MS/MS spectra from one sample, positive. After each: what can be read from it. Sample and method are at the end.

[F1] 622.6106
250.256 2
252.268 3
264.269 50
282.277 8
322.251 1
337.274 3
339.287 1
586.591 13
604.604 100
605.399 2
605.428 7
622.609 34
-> Level 3: Cer 18:1;O2/22:0 | C40H79NO3 | [M+H]+. RT 8.4 min.
Peak formulas, by exact mass: 264.269: C18H34N+; 586.591: C40H76NO+ (2 H2O lost); 604.604: C40H78NO2+ (H2O lost); 622.609: C40H80NO3+ (precursor)

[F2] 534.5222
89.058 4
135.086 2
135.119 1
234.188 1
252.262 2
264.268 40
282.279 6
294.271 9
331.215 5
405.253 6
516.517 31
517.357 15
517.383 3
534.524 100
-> Cer 18:1;O2/17:0, C35H69NO3, [M+H-H2O]+; ceramide by its class-specific fragments. RT 8.5 min.
Peak formulas, by exact mass: 264.268: C18H34N+; 282.279: C18H36NO+; 516.517: C35H66NO+ (H2O lost); 534.524: C35H68NO2+ (precursor)

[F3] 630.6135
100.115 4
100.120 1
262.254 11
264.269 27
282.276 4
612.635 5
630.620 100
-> Likely formula C42H81NO3 ([M+H-H2O]+, ion C42H80NO2+). Class: Sphingolipids. (p = 0.95). RT 8.5 min.
Peak formulas, by exact mass: 262.254: C18H32N+; 264.269: C18H34N+; 630.620: C42H80NO2+ (precursor)

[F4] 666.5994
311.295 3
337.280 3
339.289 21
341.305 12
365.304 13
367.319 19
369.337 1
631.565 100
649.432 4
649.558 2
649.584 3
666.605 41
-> Level 3: DG 38:2 | C41H76O5 | [M+NH4]+. RT 8.5 min.
Peak formulas, by exact mass: 339.289: C21H39O3+; 341.305: C21H41O3+; 365.304: C23H41O3+; 367.319: C23H43O3+; 631.565: C41H75O4+ (H2O + NH3 lost); 666.605: C41H80NO5+ (precursor)

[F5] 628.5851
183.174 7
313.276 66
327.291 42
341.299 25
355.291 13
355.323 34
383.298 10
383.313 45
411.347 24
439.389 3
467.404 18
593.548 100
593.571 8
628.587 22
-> Composition C38H78NO5+; not identified further. Class: Glycerolipids. (p = 1.00). RT 8.5 min.
Peak formulas, by exact mass: 183.174: C12H23O+; 327.291: C20H39O3+; 355.323: C22H43O3+; 593.548: C38H73O4+ (H2O + NH3 lost); 628.587: C38H78NO5+ (precursor)

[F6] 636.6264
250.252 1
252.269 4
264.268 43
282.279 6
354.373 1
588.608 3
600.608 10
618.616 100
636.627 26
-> Head-group and chain ions give ceramide: Cer 18:1;O2/23:0, C41H81NO3, [M+H]+. RT 8.7 min.
Peak formulas, by exact mass: 264.268: C18H34N+; 282.279: C18H36NO+; 600.608: C41H78NO+ (2 H2O lost); 618.616: C41H80NO2+ (H2O lost); 636.627: C41H82NO3+ (precursor)

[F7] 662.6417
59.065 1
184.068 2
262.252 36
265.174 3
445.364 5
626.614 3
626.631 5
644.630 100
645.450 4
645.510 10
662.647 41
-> Likely formula C43H83NO3 ([M+H]+, ion C43H84NO3+). (p = 0.95). RT 8.8 min.
Peak formulas, by exact mass: 262.252: C18H32N+; 644.630: C43H82NO2+ (H2O lost); 662.647: C43H84NO3+ (precursor)

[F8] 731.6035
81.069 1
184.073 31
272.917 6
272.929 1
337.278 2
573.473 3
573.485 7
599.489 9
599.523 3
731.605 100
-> Lipid: SM 36:1;O2 (C41H83N2O6P, [M+H]+). RT 8.8 min.
Peak formulas, by exact mass: 184.073: C5H15NO4P+; 573.473: C32H66N2O4P+; 599.489: C34H68N2O4P+; 731.605: C41H84N2O6P+ (precursor)

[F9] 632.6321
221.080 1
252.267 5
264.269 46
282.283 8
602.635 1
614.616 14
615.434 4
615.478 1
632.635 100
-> Composition C42H82NO2+; not identified further. This ion alone may not settle the call. (p = 0.94). RT 8.8 min.
Peak formulas, by exact mass: 264.269: C18H34N+; 632.635: C42H82NO2+ (precursor)

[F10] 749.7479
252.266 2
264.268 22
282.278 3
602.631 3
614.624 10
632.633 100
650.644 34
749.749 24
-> Lipid Cer 48:2;O2 (C48H93NO3, [M+NH4]+); chains and positions are not fixed. (p = 0.91). RT 8.9 min.
Peak formulas, by exact mass: 264.268: C18H34N+; 632.633: C42H82NO2+; 650.644: C42H84NO3+ (C6H13N lost); 749.749: C48H97N2O3+ (precursor)

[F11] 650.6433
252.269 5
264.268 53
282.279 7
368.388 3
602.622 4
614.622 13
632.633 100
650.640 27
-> Cer 18:1;O2/24:0, C42H83NO3, [M+H]+; ceramide by its class-specific fragments. Double-bond positions are not determined. Co-elutes with F10, which gives this ion as a fragment: possibly formed in the source. RT 8.9 min.
Peak formulas, by exact mass: 252.269: C17H34N+; 264.268: C18H34N+; 282.279: C18H36NO+; 614.622: C42H80NO+ (2 H2O lost); 632.633: C42H82NO2+ (H2O lost); 650.640: C42H84NO3+ (precursor)

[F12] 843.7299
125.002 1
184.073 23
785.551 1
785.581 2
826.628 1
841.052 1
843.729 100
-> SM 44:1;O2, C49H99N2O6P, [M+H]+; sphingomyelin by its class-specific fragments. RT 8.9 min.
Peak formulas, by exact mass: 184.073: C5H15NO4P+; 843.729: C49H100N2O6P+ (precursor)

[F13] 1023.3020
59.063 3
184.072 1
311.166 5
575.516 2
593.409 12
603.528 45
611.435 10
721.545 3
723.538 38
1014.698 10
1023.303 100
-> Unknown. RT 9.7 min.

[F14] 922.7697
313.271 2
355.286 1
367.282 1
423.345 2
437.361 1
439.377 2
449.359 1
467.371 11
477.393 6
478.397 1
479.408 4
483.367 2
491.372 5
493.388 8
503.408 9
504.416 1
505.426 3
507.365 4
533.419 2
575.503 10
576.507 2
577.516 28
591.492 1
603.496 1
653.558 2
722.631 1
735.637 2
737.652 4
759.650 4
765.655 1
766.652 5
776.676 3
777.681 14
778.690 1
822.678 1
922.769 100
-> Not annotated. RT 9.9 min.

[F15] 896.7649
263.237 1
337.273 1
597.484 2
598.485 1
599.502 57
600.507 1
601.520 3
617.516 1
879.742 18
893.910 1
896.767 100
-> Lipid: TG 54:6 (C57H98O6, [M+NH4]+). Sum composition; the individual chains are not resolved. RT 9.9 min.
Peak formulas, by exact mass: 597.484: C39H65O4+; 599.502: C39H67O4+; 601.520: C39H69O4+; 879.742: C57H99O6+ (NH3 lost); 896.767: C57H102NO6+ (precursor)

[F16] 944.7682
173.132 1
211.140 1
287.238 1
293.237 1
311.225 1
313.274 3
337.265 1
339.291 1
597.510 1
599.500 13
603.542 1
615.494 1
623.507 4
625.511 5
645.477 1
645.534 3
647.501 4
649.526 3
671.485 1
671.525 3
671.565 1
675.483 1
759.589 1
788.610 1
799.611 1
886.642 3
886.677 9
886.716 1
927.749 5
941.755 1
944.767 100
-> Composition C61H102NO6+; not identified further. Class: Glycerolipids. (p = 0.99). RT 10.0 min.
Peak formulas, by exact mass: 173.132: C13H17+; 287.238: C20H31O+; 313.274: C19H37O3+; 339.291: C21H39O3+; 597.510: C36H69O6+; 599.500: C39H67O4+; 615.494: C39H67O5+; 625.511: C40H67NO4+•; 645.534: C40H71NO5+•; 647.501: C43H67O4+; 649.526: C39H71NO6+•; 671.525: C42H71O6+; 759.589: C50H79O5+; 927.749: C61H99O6+ (NH3 lost); 944.767: C61H102NO6+ (precursor)

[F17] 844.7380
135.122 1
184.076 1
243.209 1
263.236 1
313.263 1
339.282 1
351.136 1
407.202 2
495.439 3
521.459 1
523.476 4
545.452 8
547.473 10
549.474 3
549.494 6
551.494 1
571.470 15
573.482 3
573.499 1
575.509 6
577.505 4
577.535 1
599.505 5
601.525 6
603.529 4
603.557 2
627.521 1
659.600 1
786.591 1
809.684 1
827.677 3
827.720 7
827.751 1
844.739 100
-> Composition C53H98NO6+; not identified further. Class: Glycerolipids. (p = 0.99). RT 10.0 min.
Peak formulas, by exact mass: 184.076: C12H10NO+; 495.439: C31H59O4+; 521.459: C33H61O4+; 547.473: C35H63O4+; 571.470: C37H63O4+; 577.505: C36H67NO4+•; 599.505: C39H67O4+; 603.557: C36H75O6+; 659.600: C43H79O4+; 844.739: C53H98NO6+ (precursor)

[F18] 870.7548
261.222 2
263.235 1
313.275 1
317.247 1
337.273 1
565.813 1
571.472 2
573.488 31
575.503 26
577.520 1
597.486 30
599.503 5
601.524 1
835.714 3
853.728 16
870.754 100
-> Lipid: TG 52:5 (C55H96O6, [M+NH4]+). RT 10.0 min.
Peak formulas, by exact mass: 261.222: C18H29O+; 571.472: C37H63O4+; 573.488: C37H65O4+; 575.503: C37H67O4+; 597.486: C39H65O4+; 599.503: C39H67O4+; 835.714: C55H95O5+ (H2O + NH3 lost); 853.728: C55H97O6+ (NH3 lost); 870.754: C55H100NO6+ (precursor)

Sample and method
Organism or sample type: Rattus norvegicus
Treatment: 10 minutes exercise
Strain: low capacity runner (LCR)
Material: isolated skeletal muscle mitochondria (gastrocnemius)
Method: positive mode
Title: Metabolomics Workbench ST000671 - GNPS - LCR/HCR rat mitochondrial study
